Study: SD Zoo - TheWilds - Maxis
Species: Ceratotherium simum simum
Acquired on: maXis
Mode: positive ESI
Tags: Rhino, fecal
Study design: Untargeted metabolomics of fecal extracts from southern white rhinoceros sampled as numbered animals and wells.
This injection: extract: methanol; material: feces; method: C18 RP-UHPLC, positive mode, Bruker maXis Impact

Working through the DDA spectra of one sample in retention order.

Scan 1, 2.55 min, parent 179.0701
77.0394/11 [C6H5+]
79.0555/13
91.0545/29 [C7H7+]
93.0701/6 [C7H9+]
94.0415/18 [C6H6O+•]
103.0541/26 [C8H7+]
105.0463/5
105.0701/77 [C8H9+]
106.0719/7
107.0490/26 [C7H7O+]
109.0657/31 [C7H9O+]
115.0550/20 [C9H7+]
121.0650/31 [C8H9O+]
131.0488/12 [C9H7O+]
133.0643/52 [C9H9O+]
134.0696/5
149.0598/100 [C9H9O2+]
150.0637/10
Interpretation: The ion is C10H11O3+.

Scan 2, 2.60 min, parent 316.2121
81.0693/10 [C6H9+]
84.0830/4
86.9914/3
102.0911/100 [C5H12NO+]
103.0941/5
115.0385/10 [C5H7O3+]
123.0441/4
123.1163/31 [C9H15+]
124.1212/4
128.1068/6 [C7H14NO+]
129.1038/3
131.0010/3
191.0939/4
237.0976/3
316.2095/17 [C16H30NO5+ precursor]
Interpretation: Ion C16H30NO5+, likely [M+H]+ of C16H29NO5; structure open.
Candidates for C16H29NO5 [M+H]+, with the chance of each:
COC(=O)CCC(=O)OCCN1C(C)(C)CC(O)CC1(C)C, p=11%
CC1(C)CC(OC(=O)CCCC(=O)O)CC(C)(C)N1CCO (in silico), p=3%
COC(=O)CCC(=O)OC1CC(C)(C)N(CCO)C(C)(C)C1 (in silico), p=3%
not listed, p=83%

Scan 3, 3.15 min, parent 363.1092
123.0430/3
197.0598/2 [C13H9O2+]
215.0699/3 [C13H11O3+]
239.0719/2
243.0654/66 [C14H11O4+]
244.0691/11
257.0836/6
267.0657/3 [C16H11O4+]
285.0755/100 [C16H13O5+]
286.0783/19
327.0879/2
345.0967/2
Interpretation: Level 3: related to the [M+H]+ ion of 4-(6,8-Dihydroxy-3-methyl-1-oxo-1H-isochromen-7-yl)-2-methoxybut-3-enoic acid, COC(C=Cc1c(O)cc2cc(C)oc(=O)c2c1O)C(=O)O, with +C3H4O (+56.0262 Da). So [M+H]+ of C18H18O8. Treat the relationship as a lead only.

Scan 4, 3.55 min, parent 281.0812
144.0568/38 [C10H8O+•]
179.0864/14 [C14H11+]
181.0659/16 [C13H9O+]
189.0706/26 [C15H9+]
190.0775/25 [C15H10+•]
191.0850/59 [C15H11+]
194.0732/28 [C14H10O+•]
205.0662/13
207.0823/21
209.0952/23
218.0717/44
219.0802/100 [C16H11O+]
220.0844/17
229.0766/37
235.0733/32
237.0914/43 [C16H13O2+]
253.0867/18 [C16H13O3+]
263.0709/48 [C17H11O3+]
Interpretation: Ion C17H13O4+, likely [M+H]+ of C17H12O4; structure open.

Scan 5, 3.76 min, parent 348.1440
150.0931/22
164.0700/21 [C9H10NO2+]
178.0860/21 [C10H12NO2+]
195.0792/18
209.0584/21
209.0949/19
213.0903/26 [C14H13O2+]
225.0915/75 [C15H13O2+]
226.0962/17
237.0914/31 [C16H13O2+]
239.1060/39 [C16H15O2+]
249.0910/44 [C17H13O2+]
267.1024/100 [C17H15O3+]
268.1055/22
277.0859/20 [C18H13O3+]
295.0976/62 [C18H15O4+]
325.0765/18
343.0860/37
Interpretation: The ion is C18H22NO6+.

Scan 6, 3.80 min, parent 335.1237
148.0392/46 [C8H6NO2+]
150.0549/100 [C8H8NO2+]
161.0851/17
166.0489/94
167.0544/17
174.1272/19 [C12H16N+]
176.0331/61
194.0451/20 [C9H8NO4+]
200.1060/33
202.1213/26
216.1032/24 [C13H14NO2+]
218.1183/39 [C13H16NO2+]
228.1013/57 [C14H14NO2+]
246.1134/23 [C14H16NO3+]
271.1049/19 [C12H17NO6+•]
287.1040/23 [C15H15N2O4+]
299.1017/22 [C16H15N2O4+]
317.1108/22
Interpretation: The ion is C16H19N2O6+.

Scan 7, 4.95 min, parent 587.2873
123.0447/6
146.0613/17
181.0851/8
183.0616/6 [C4H11N2O6+]
195.0980/6 [C6H15N2O5+]
223.0928/6 [C7H15N2O6+]
245.1290/18 [C14H17N2O2+]
255.1472/6
283.1461/19
287.1389/98 [C16H19N2O3+]
288.1415/12
289.1569/7
303.1320/7
305.1501/100 [C16H21N2O4+]
306.1523/11
464.1389/7
585.3051/6
587.2921/6 [C33H39N4O6+ precursor]
Interpretation: Ion C33H39N4O6+, likely [M+H]+ of C33H38N4O6; structure open. Likely class: Tetrapyrroles and derivatives.
Candidates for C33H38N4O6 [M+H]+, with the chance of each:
CC=C1C(=Cc2[nH]c(C=c3[nH]c(=CC4=NC(=O)C(CC)=C4C)c(C)c3CCC(=O)O)c(CCC(=O)O)c2C)N=C(O)C1C, p=11%
not listed, p=89%

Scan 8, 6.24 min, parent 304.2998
91.0544/100 [C7H7+]
139.0063/3
157.0173/3
202.8737/5
212.2371/89 [C14H30N+]
213.2399/8
304.2990/68 [C21H38N+ precursor]
Interpretation: The ion is C21H38N+. Likely class: Benzene and substituted derivatives.

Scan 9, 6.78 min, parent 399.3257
81.0708/26 [C6H9+]
95.0853/31 [C7H11+]
107.0854/44 [C8H11+]
109.1011/51 [C8H13+]
119.0853/34 [C9H11+]
121.1009/38 [C9H13+]
133.1010/59 [C10H13+]
135.1169/58 [C10H15+]
147.1170/57 [C11H15+]
149.1325/40 [C11H17+]
159.1158/26
161.1314/51
163.1480/32 [C12H19+]
201.1622/35
215.1794/51 [C16H23+]
229.1950/31 [C17H25+]
289.2137/34
399.3275/100 [C27H43O2+ precursor]
Interpretation: The ion is C27H43O2+. Likely class: Steroids and steroid derivatives.

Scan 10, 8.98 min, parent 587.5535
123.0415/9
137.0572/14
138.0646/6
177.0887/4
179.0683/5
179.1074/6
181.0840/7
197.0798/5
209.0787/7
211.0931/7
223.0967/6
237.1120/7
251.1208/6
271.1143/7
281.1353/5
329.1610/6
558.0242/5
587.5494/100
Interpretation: Not annotated.

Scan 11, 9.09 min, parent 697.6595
123.0424/11
137.0549/6
181.0842/7
183.0621/4
209.0763/8
211.0931/6
216.9272/6
255.1199/7
267.1123/4
281.1093/4
295.1485/5
360.3243/100 [C22H43NNaO+]
361.3268/26
363.1817/4
365.1530/4
367.1675/4
397.1901/6
455.2245/4
Interpretation: The ion is C44H86N2NaO2+. This ion alone may not settle the call.
